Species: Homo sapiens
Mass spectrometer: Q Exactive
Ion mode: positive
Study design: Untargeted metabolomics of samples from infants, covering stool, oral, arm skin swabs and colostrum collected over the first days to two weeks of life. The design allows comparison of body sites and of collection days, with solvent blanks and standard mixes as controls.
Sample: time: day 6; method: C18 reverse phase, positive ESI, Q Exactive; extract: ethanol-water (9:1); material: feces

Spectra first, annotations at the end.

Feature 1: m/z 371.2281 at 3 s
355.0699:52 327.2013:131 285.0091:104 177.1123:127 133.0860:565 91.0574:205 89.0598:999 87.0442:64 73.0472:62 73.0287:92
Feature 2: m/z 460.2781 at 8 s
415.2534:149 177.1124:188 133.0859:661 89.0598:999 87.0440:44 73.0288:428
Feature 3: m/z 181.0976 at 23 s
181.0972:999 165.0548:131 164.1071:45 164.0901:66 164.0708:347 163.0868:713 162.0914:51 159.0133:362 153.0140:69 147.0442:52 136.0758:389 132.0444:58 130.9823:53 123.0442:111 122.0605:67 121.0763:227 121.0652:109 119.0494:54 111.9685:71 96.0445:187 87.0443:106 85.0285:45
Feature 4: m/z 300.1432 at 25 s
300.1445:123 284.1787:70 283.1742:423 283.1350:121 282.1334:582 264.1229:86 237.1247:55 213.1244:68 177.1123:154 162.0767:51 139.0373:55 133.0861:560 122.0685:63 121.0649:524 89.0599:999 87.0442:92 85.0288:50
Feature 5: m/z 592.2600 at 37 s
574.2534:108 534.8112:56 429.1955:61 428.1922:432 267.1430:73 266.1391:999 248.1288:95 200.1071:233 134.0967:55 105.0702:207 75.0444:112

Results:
1 (371.2281): Composition C16H35O9+; not identified further. Class: Organooxygen compounds.
Peak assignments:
- 327.2013: C14H31O8+ (C2H4O lost)
- 177.1123: C8H17O4+ (C8H18O5 lost)
- 133.0860: C6H13O3+
- 89.0598: C4H9O2+
- 87.0442: C4H7O2+
- 73.0287: C3H5O2+
2 (460.2781): C19H42NO11+; most likely C19H38O11 as [M+NH4]+. No structure assigned. Estimated probability 0.96.
Peak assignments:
- 415.2534: C18H39O10+ (CH3NO lost)
- 177.1124: C8H17O4+
- 133.0859: C6H13O3+
- 89.0598: C4H9O2+
- 87.0440: C4H7O2+
- 73.0288: C3H5O2+
Candidates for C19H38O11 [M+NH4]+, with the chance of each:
- 0.21 O=COCCOCCOCCOCCOCCOCCOCCOCCOCCO (in silico)
- 0.79 none of these
3 (181.0976): Composition C9H13N2O2+; not identified further. Estimated probability 0.99.
Peak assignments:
- 181.0972: C9H13N2O2+ precursor
- 164.0708: C9H10NO2+ (NH3 lost)
- 163.0868: C9H11N2O+ (H2O lost)
- 136.0758: C8H10NO+ (CH3NO lost)
- 132.0444: C8H6NO+ (CH7NO lost)
- 123.0442: C7H7O2+ (C2H6N2 lost)
- 122.0605: C7H8NO+ (C2H5NO lost)
- 121.0763: C7H9N2+ (C2H4O2 lost)
- 121.0652: C8H9O+ (CH4N2O lost)
- 119.0494: C8H7O+ (CH6N2O lost)
- 96.0445: C5H6NO+ (C4H7NO lost)
- 87.0443: C4H7O2+ (C5H6N2 lost)
- 85.0285: C4H5O2+ (C5H8N2 lost)
4 (300.1432): C14H22NO6+; most likely C14H21NO6 as [M+H]+. No structure assigned. Estimated probability 0.95.
Peak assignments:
- 300.1445: C14H22NO6+ precursor
- 282.1334: C14H20NO5+ (H2O lost)
- 264.1229: C14H18NO4+ (2 H2O lost)
- 177.1123: C8H17O4+ (C6H5NO2 lost)
- 162.0767: C6H12NO4+ (C8H10O2 lost)
- 133.0861: C6H13O3+ (C8H9NO3 lost)
- 121.0649: C8H9O+ (C6H13NO5 lost)
- 89.0599: C4H9O2+
- 87.0442: C4H7O2+
- 85.0288: C4H5O2+
5 (592.2600): C26H42NO14+; most likely C26H41NO14 as [M+H]+. No structure assigned.
Peak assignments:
- 574.2534: C26H40NO13+ (H2O lost)
- 428.1922: C20H30NO9+ (C6H12O5 lost)
- 266.1391: C14H20NO4+
- 248.1288: C14H18NO3+
- 200.1071: C13H14NO+
- 134.0967: C9H12N+
- 105.0702: C8H9+
- 75.0444: C3H7O2+
